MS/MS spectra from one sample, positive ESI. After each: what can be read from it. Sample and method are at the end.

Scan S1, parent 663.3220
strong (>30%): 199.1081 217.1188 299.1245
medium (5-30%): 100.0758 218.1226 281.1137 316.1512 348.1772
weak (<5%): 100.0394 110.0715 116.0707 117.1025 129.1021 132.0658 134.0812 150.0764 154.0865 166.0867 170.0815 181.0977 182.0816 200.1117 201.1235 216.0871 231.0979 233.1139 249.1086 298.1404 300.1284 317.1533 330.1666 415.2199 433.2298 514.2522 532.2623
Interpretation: Unknown. Eluted at 1.9 min.

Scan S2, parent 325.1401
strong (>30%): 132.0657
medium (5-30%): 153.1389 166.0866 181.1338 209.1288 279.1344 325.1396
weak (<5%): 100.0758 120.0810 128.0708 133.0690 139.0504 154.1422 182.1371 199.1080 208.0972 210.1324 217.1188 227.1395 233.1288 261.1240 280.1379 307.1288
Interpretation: C15H21N2O6+; most likely C15H20N2O6 as [M+H]+. No structure assigned. (p = 0.97). Eluted at 2.0 min.
Peak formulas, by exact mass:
  m/z 132.0657 C5H10NO3+
  m/z 153.1389 C9H17N2+
  m/z 166.0866 C9H12NO2+
  m/z 181.1338 C10H17N2O+
  m/z 209.1288 C11H17N2O2+
  m/z 279.1344 C14H19N2O4+ (CH2O2 lost)
  m/z 325.1396 C15H21N2O6+ precursor

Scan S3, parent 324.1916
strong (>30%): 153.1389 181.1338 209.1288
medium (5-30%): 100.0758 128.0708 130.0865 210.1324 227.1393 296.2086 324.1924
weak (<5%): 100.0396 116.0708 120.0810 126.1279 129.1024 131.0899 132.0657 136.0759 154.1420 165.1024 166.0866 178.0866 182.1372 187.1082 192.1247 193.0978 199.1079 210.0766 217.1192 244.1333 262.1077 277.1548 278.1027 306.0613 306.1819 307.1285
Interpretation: C16H26N3O4+; most likely C16H25N3O4 as [M+H]+. No structure assigned. (p = 0.97). Eluted at 1.9 min.
Peak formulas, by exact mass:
  m/z 100.0758 C5H10NO+
  m/z 128.0708 C6H10NO2+
  m/z 130.0865 C6H12NO2+
  m/z 153.1389 C9H17N2+
  m/z 181.1338 C10H17N2O+
  m/z 209.1288 C11H17N2O2+
  m/z 227.1393 C11H19N2O3+ (C5H7NO lost)
  m/z 324.1924 C16H26N3O4+ precursor

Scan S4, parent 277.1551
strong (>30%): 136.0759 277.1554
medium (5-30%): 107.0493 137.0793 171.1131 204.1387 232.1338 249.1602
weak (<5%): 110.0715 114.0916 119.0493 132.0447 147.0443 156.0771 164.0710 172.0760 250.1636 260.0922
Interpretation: The ion is C15H21N2O3+. (p = 1.00). Eluted at 2.2 min.
Peak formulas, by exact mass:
  m/z 107.0493 C7H7O+
  m/z 136.0759 C8H10NO+
  m/z 171.1131 C8H15N2O2+
  m/z 204.1387 C13H18NO+ (C2H3NO2 lost)
  m/z 232.1338 C14H18NO2+ (CH3NO lost)
  m/z 249.1602 C14H21N2O2+ (CO lost)
  m/z 277.1554 C15H21N2O3+ precursor

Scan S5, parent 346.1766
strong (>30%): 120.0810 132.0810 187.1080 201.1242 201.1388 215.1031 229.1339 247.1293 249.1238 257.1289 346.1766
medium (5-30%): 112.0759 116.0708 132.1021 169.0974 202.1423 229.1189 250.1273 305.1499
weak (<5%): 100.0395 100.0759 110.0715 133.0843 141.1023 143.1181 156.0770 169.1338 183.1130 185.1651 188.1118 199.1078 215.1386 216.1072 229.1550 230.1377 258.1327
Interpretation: Tentative composition C18H24N3O4+. This ion alone may not settle the call. (p = 0.66). Eluted at 2.1 min.
Peak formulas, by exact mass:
  m/z 110.0715 C5H8N3+
  m/z 112.0759 C6H10NO+
  m/z 116.0708 C5H10NO2+
  m/z 132.0810 C9H10N+
  m/z 132.1021 C6H14NO2+
  m/z 143.1181 C7H15N2O+
  m/z 169.0974 C8H13N2O2+
  m/z 187.1080 C8H15N2O3+
  m/z 201.1242 C9H17N2O3+
  m/z 201.1388 C13H17N2+
  m/z 215.1031 C9H15N2O4+
  m/z 229.1189 C10H17N2O4+
  m/z 229.1339 C14H17N2O+
  m/z 249.1238 C13H17N2O3+ (C5H7NO lost)
  m/z 257.1289 C15H17N2O2+ (C3H7NO2 lost)
  m/z 305.1499 C16H21N2O4+ (C2H3N lost)
  m/z 346.1766 C18H24N3O4+ precursor

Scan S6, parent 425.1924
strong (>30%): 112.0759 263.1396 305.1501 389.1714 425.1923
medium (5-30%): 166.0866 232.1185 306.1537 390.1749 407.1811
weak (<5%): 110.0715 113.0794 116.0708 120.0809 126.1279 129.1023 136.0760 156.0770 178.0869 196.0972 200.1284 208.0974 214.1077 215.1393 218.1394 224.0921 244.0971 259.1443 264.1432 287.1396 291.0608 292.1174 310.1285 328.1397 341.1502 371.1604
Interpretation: C20H29N2O8+; most likely C20H28N2O8 as [M+H]+. No structure assigned. (p = 0.99). Eluted at 1.9 min.
Peak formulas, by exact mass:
  m/z 112.0759 C6H10NO+
  m/z 116.0708 C5H10NO2+
  m/z 166.0866 C9H12NO2+
  m/z 208.0974 C11H14NO3+
  m/z 215.1393 C10H19N2O3+
  m/z 232.1185 C10H18NO5+
  m/z 259.1443 C15H19N2O2+
  m/z 263.1396 C14H19N2O3+
  m/z 305.1501 C16H21N2O4+
  m/z 310.1285 C15H20NO6+
  m/z 328.1397 C15H22NO7+ (C5H7NO lost)
  m/z 341.1502 C19H21N2O4+ (CH8O4 lost)
  m/z 389.1714 C20H25N2O6+ (2 H2O lost)
  m/z 407.1811 C20H27N2O7+ (H2O lost)
  m/z 425.1923 C20H29N2O8+ precursor

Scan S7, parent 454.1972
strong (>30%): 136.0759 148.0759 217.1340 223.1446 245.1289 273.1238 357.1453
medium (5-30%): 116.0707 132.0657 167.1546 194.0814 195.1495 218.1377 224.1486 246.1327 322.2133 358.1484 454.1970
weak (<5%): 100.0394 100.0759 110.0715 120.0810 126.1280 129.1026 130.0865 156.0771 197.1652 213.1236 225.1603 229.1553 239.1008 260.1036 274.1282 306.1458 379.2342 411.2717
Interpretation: C24H28N3O6+; most likely C24H27N3O6 as [M+H]+. No structure assigned. (p = 0.93). Eluted at 2.1 min.
Peak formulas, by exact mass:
  m/z 100.0394 C4H6NO2+
  m/z 116.0707 C5H10NO2+
  m/z 129.1026 C6H13N2O+
  m/z 132.0657 C5H10NO3+
  m/z 136.0759 C8H10NO+
  m/z 148.0759 C9H10NO+
  m/z 167.1546 C10H19N2+
  m/z 194.0814 C10H12NO3+
  m/z 195.1495 C11H19N2O+
  m/z 217.1340 C13H17N2O+
  m/z 223.1446 C12H19N2O2+
  m/z 245.1289 C14H17N2O2+
  m/z 260.1036 C13H14N3O3+
  m/z 273.1238 C15H17N2O3+
  m/z 306.1458 C15H20N3O4+
  m/z 357.1453 C19H21N2O5+ (C5H7NO lost)
  m/z 454.1970 C24H28N3O6+ precursor

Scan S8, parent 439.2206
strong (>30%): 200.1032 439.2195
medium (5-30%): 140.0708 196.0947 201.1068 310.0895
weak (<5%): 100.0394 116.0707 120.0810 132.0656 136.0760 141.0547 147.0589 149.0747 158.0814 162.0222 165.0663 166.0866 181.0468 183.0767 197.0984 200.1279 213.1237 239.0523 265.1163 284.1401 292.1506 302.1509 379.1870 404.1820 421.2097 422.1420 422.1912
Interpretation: No confident match or formula. Eluted at 2.1 min.

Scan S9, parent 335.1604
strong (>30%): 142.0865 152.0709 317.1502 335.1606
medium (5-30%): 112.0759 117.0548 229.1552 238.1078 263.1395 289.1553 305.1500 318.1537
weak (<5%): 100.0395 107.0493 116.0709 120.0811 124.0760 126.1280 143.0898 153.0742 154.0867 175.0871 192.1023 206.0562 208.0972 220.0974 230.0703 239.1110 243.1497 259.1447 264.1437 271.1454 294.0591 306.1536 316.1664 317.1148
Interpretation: C17H23N2O5+; most likely C17H22N2O5 as [M+H]+. No structure assigned. (p = 0.99). Eluted at 2.1 min.
Peak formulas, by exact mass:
  m/z 112.0759 C6H10NO+
  m/z 117.0548 C5H9O3+
  m/z 142.0865 C7H12NO2+
  m/z 152.0709 C8H10NO2+
  m/z 192.1023 C11H14NO2+
  m/z 238.1078 C12H16NO4+ (C5H7NO lost)
  m/z 263.1395 C14H19N2O3+ (C3H4O2 lost)
  m/z 289.1553 C16H21N2O3+ (CH2O2 lost)
  m/z 305.1500 C16H21N2O4+ (CH2O lost)
  m/z 317.1502 C17H21N2O4+ (H2O lost)
  m/z 335.1606 C17H23N2O5+ precursor

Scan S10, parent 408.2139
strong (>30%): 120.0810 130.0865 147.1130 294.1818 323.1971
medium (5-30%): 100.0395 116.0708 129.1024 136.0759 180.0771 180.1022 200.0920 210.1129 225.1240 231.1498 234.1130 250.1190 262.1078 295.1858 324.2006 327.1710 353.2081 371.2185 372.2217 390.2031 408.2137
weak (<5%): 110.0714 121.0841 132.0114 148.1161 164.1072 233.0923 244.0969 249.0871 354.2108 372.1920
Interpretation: C20H30N3O6+; most likely C20H29N3O6 as [M+H]+. No structure assigned. (p = 0.93). Eluted at 2.2 min.
Peak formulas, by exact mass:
  m/z 100.0395 C4H6NO2+
  m/z 116.0708 C5H10NO2+
  m/z 129.1024 C6H13N2O+
  m/z 130.0865 C6H12NO2+
  m/z 136.0759 C8H10NO+
  m/z 147.1130 C6H15N2O2+
  m/z 180.0771 C8H10N3O2+
  m/z 180.1022 C10H14NO2+
  m/z 200.0920 C9H14NO4+
  m/z 210.1129 C11H16NO3+
  m/z 225.1240 C11H17N2O3+
  m/z 231.1498 C14H19N2O+
  m/z 233.0923 C12H13N2O3+
  m/z 234.1130 C13H16NO3+
  m/z 244.0969 C14H14NO3+
  m/z 250.1190 C12H16N3O3+
  m/z 262.1078 C14H16NO4+
  m/z 294.1818 C15H24N3O3+
  m/z 323.1971 C17H27N2O4+ (C3H3NO2 lost)
  m/z 327.1710 C19H23N2O3+ (CH7NO3 lost)
  m/z 353.2081 C18H29N2O5+ (C2HNO lost)
  m/z 390.2031 C20H28N3O5+ (H2O lost)
  m/z 408.2137 C20H30N3O6+ precursor

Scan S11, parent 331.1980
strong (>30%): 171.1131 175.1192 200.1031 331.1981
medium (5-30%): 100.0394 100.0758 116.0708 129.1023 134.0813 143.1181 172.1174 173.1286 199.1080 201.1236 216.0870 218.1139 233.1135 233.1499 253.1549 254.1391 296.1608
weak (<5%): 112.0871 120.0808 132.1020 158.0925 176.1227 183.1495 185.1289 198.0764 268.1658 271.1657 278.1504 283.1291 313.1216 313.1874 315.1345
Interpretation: C14H27N4O5+; most likely C14H26N4O5 as [M+H]+. No structure assigned. (p = 0.91). Eluted at 1.9 min.
Peak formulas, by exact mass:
  m/z 100.0394 C4H6NO2+
  m/z 100.0758 C5H10NO+
  m/z 112.0871 C5H10N3+
  m/z 116.0708 C5H10NO2+
  m/z 129.1023 C6H13N2O+
  m/z 132.1020 C6H14NO2+
  m/z 134.0813 C5H12NO3+
  m/z 143.1181 C7H15N2O+
  m/z 158.0925 C6H12N3O2+
  m/z 171.1131 C8H15N2O2+
  m/z 173.1286 C8H17N2O2+
  m/z 175.1192 C6H15N4O2+
  m/z 183.1495 C10H19N2O+
  m/z 185.1289 C9H17N2O2+
  m/z 199.1080 C9H15N2O3+
  m/z 200.1031 C8H14N3O3+
  m/z 201.1236 C9H17N2O3+
  m/z 216.0870 C9H14NO5+
  m/z 218.1139 C8H16N3O4+
  m/z 233.1135 C9H17N2O5+ (C5H10N2 lost)
  m/z 233.1499 C10H21N2O4+ (C4H6N2O lost)
  m/z 253.1549 C13H21N2O3+ (CH6N2O2 lost)
  m/z 254.1391 C13H20NO4+ (CH7N3O lost)
  m/z 268.1658 C13H22N3O3+ (CH5NO2 lost)
  m/z 271.1657 C13H23N2O4+ (CH4N2O lost)
  m/z 278.1504 C14H20N3O3+ (2 H2O + NH3 lost)
  m/z 296.1608 C14H22N3O4+ (H2O + NH3 lost)
  m/z 313.1874 C14H25N4O4+ (H2O lost)
  m/z 331.1981 C14H27N4O5+ precursor

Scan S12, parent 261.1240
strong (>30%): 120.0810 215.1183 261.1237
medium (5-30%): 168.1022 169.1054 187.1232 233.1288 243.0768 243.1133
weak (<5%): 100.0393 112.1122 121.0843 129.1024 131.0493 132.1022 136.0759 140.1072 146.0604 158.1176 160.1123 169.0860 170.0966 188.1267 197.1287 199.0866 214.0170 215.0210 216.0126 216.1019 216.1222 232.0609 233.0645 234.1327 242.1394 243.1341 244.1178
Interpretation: C14H17N2O3+; most likely C14H16N2O3 as [M+H]+. No structure assigned. (p = 0.95). Eluted at 2.0 min.
Candidates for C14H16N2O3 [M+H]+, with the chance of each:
  cyclo(Phe-4-Hyp), O=C1C(Cc2ccccc2)N=C(O)C2CC(O)CN12: 28%
  cyclo(-L-Phe-D-6-Hyp), O=C1C(Cc2ccccc2)N=C(O)C2(O)CCCN12: 18%
  3S-hydroxylcyclo(S-Pro-S-Phe), O=C1NC(Cc2ccccc2)C(=O)N2C(O)CCC12: 4%
  not listed: 50%
Peak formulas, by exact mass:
  m/z 168.1022 C9H14NO2+ (C5H3NO lost)
  m/z 170.0966 C12H12N+ (C2H5NO3 lost)
  m/z 187.1232 C12H15N2+ (C2H2O3 lost)
  m/z 215.1183 C13H15N2O+ (CH2O2 lost)
  m/z 233.1288 C13H17N2O2+ (CO lost)
  m/z 243.1133 C14H15N2O2+ (H2O lost)
  m/z 261.1237 C14H17N2O3+ precursor

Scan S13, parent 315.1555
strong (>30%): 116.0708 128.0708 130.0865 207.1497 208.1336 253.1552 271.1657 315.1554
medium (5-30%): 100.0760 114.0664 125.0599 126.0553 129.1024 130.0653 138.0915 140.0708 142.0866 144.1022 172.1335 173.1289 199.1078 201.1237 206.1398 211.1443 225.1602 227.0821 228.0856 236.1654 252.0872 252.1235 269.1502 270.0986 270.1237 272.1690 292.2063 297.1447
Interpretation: The ion is C14H23N2O6+. (p = 0.99). Eluted at 2.0 min.
Peak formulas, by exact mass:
  m/z 100.0760 C5H10NO+
  m/z 116.0708 C5H10NO2+
  m/z 125.0599 C7H9O2+
  m/z 126.0553 C6H8NO2+
  m/z 128.0708 C6H10NO2+
  m/z 129.1024 C6H13N2O+
  m/z 130.0653 C9H8N+
  m/z 130.0865 C6H12NO2+
  m/z 138.0915 C8H12NO+
  m/z 140.0708 C7H10NO2+
  m/z 142.0866 C7H12NO2+
  m/z 144.1022 C7H14NO2+
  m/z 172.1335 C9H18NO2+
  m/z 173.1289 C8H17N2O2+
  m/z 199.1078 C9H15N2O3+
  m/z 201.1237 C9H17N2O3+
  m/z 206.1398 C9H20NO4+
  m/z 207.1497 C12H19N2O+
  m/z 208.1336 C12H18NO2+
  m/z 211.1443 C11H19N2O2+
  m/z 225.1602 C12H21N2O2+ (C2H2O4 lost)
  m/z 227.0821 C13H11N2O2+ (CH12O4 lost)
  m/z 252.0872 C12H14NO5+ (C2H9NO lost)
  m/z 252.1235 C13H18NO4+ (CH5NO2 lost)
  m/z 253.1552 C13H21N2O3+ (CH2O3 lost)
  m/z 269.1502 C13H21N2O4+ (CH2O2 lost)
  m/z 270.0986 C12H16NO6+ (C2H7N lost)
  m/z 271.1657 C13H23N2O4+ (CO2 lost)
  m/z 297.1447 C14H21N2O5+ (H2O lost)
  m/z 315.1554 C14H23N2O6+ precursor

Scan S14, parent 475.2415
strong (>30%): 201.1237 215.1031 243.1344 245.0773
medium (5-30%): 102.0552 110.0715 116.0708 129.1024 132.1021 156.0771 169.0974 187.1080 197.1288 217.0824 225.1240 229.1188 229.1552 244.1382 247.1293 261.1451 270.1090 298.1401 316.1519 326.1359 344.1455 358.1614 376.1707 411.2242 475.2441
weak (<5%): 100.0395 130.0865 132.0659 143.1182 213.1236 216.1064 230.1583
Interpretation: C20H35N4O9+; most likely C20H34N4O9 as [M+H]+. No structure assigned. (p = 0.95). Eluted at 1.9 min.
Peak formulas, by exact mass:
  m/z 100.0395 C4H6NO2+
  m/z 102.0552 C4H8NO2+
  m/z 110.0715 C5H8N3+
  m/z 116.0708 C5H10NO2+
  m/z 129.1024 C6H13N2O+
  m/z 130.0865 C6H12NO2+
  m/z 132.0659 C5H10NO3+
  m/z 132.1021 C6H14NO2+
  m/z 143.1182 C7H15N2O+
  m/z 156.0771 C6H10N3O2+
  m/z 169.0974 C8H13N2O2+
  m/z 187.1080 C8H15N2O3+
  m/z 197.1288 C10H17N2O2+
  m/z 201.1237 C9H17N2O3+
  m/z 213.1236 C10H17N2O3+
  m/z 215.1031 C9H15N2O4+
  m/z 217.0824 C8H13N2O5+
  m/z 225.1240 C11H17N2O3+
  m/z 229.1188 C10H17N2O4+
  m/z 229.1552 C11H21N2O3+
  m/z 243.1344 C11H19N2O4+
  m/z 245.0773 C9H13N2O6+
  m/z 247.1293 C10H19N2O5+
  m/z 261.1451 C11H21N2O5+
  m/z 270.1090 C11H16N3O5+
  m/z 298.1401 C13H20N3O5+
  m/z 326.1359 C14H20N3O6+
  m/z 344.1455 C14H22N3O7+
  m/z 358.1614 C15H24N3O7+
  m/z 376.1707 C15H26N3O8+ (C5H9NO lost)
  m/z 411.2242 C19H31N4O6+ (CH2O2 + H2O lost)
  m/z 475.2441 C20H35N4O9+ precursor

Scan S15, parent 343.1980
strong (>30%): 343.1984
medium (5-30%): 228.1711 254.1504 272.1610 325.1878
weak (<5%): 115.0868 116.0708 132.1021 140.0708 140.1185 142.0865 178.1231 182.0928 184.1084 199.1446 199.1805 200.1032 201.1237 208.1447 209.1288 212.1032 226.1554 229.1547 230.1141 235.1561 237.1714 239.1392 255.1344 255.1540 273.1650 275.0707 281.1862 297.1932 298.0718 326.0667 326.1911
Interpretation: Tentative composition C15H27N4O5+. (p = 0.88). Eluted at 2.1 min.
Peak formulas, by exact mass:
  m/z 115.0868 C5H11N2O+
  m/z 116.0708 C5H10NO2+
  m/z 132.1021 C6H14NO2+
  m/z 140.0708 C7H10NO2+
  m/z 140.1185 C7H14N3+
  m/z 142.0865 C7H12NO2+
  m/z 178.1231 C11H16NO+
  m/z 182.0928 C8H12N3O2+
  m/z 184.1084 C8H14N3O2+
  m/z 199.1446 C10H19N2O2+
  m/z 199.1805 C11H23N2O+
  m/z 200.1032 C8H14N3O3+
  m/z 201.1237 C9H17N2O3+
  m/z 208.1447 C11H18N3O+
  m/z 209.1288 C11H17N2O2+
  m/z 212.1032 C9H14N3O3+
  m/z 226.1554 C11H20N3O2+
  m/z 228.1711 C11H22N3O2+
  m/z 229.1547 C11H21N2O3+
  m/z 230.1141 C9H16N3O4+
  m/z 235.1561 C12H19N4O+
  m/z 237.1714 C12H21N4O+
  m/z 239.1392 C12H19N2O3+
  m/z 254.1504 C12H20N3O3+ (C3H7NO2 lost)
  m/z 255.1344 C12H19N2O4+ (C3H8N2O lost)
  m/z 272.1610 C12H22N3O4+ (C3H5NO lost)
  m/z 297.1932 C14H25N4O3+ (CH2O2 lost)
  m/z 325.1878 C15H25N4O4+ (H2O lost)
  m/z 343.1984 C15H27N4O5+ precursor

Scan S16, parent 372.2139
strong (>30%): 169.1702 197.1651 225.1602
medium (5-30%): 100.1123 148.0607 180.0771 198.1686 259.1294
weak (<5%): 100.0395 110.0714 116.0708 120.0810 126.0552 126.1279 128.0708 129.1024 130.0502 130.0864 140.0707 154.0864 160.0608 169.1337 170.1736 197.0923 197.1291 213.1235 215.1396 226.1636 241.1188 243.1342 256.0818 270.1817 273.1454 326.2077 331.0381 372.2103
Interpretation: C17H30N3O6+; most likely C17H29N3O6 as [M+H]+. No structure assigned. (p = 0.96). Eluted at 2.0 min.
Peak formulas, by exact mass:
  m/z 100.1123 C6H14N+
  m/z 116.0708 C5H10NO2+
  m/z 148.0607 C5H10NO4+
  m/z 169.1702 C10H21N2+
  m/z 180.0771 C8H10N3O2+
  m/z 197.1651 C11H21N2O+
  m/z 225.1602 C12H21N2O2+
  m/z 259.1294 C11H19N2O5+
  m/z 372.2103 C17H30N3O6+ precursor

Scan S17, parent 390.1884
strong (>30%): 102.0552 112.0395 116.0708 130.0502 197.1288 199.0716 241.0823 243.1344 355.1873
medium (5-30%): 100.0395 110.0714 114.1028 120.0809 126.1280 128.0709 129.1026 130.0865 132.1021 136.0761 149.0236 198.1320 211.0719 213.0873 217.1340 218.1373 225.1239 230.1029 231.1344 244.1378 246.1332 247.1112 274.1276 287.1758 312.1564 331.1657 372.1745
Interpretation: C16H28N3O8+; most likely C16H27N3O8 as [M+H]+. No structure assigned. (p = 0.96). Eluted at 2.0 min.
Peak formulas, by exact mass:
  m/z 100.0395 C4H6NO2+
  m/z 102.0552 C4H8NO2+
  m/z 110.0714 C5H8N3+
  m/z 112.0395 C5H6NO2+
  m/z 114.1028 C5H12N3+
  m/z 116.0708 C5H10NO2+
  m/z 126.1280 C8H16N+
  m/z 128.0709 C6H10NO2+
  m/z 129.1026 C6H13N2O+
  m/z 130.0502 C5H8NO3+
  m/z 130.0865 C6H12NO2+
  m/z 132.1021 C6H14NO2+
  m/z 136.0761 C8H10NO+
  m/z 149.0236 C8H5O3+
  m/z 197.1288 C10H17N2O2+
  m/z 199.0716 C8H11N2O4+
  m/z 211.0719 C9H11N2O4+
  m/z 213.0873 C9H13N2O4+
  m/z 217.1340 C13H17N2O+
  m/z 225.1239 C11H17N2O3+
  m/z 230.1029 C10H16NO5+
  m/z 231.1344 C10H19N2O4+
  m/z 241.0823 C10H13N2O5+
  m/z 243.1344 C11H19N2O4+
  m/z 246.1332 C11H20NO5+
  m/z 312.1564 C14H22N3O5+ (C2H6O3 lost)

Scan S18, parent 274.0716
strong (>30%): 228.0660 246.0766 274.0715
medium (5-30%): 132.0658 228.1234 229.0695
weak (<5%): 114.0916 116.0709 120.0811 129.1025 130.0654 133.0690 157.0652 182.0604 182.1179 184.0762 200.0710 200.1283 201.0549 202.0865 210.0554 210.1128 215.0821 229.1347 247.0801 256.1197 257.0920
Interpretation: C14H12NO5+; most likely C14H11NO5 as [M+H]+. No structure assigned. (p = 0.92). Eluted at 1.9 min.
Peak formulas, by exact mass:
  m/z 228.0660 C13H10NO3+ (CH2O2 lost)
  m/z 246.0766 C13H12NO4+ (CO lost)
  m/z 274.0715 C14H12NO5+ precursor

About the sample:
Organism: Chitinophaga sp. YR573
Mass spectrometer: Q Exactive
Preparation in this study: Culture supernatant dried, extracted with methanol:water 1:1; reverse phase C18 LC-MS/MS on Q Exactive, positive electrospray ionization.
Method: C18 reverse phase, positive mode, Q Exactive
Extract: methanol-water (1:1)
Medium: R2A
Material: culture supernatant
Strain: Chitinophaga sp. YR573
Project: Populus trees 153 microbial isolates
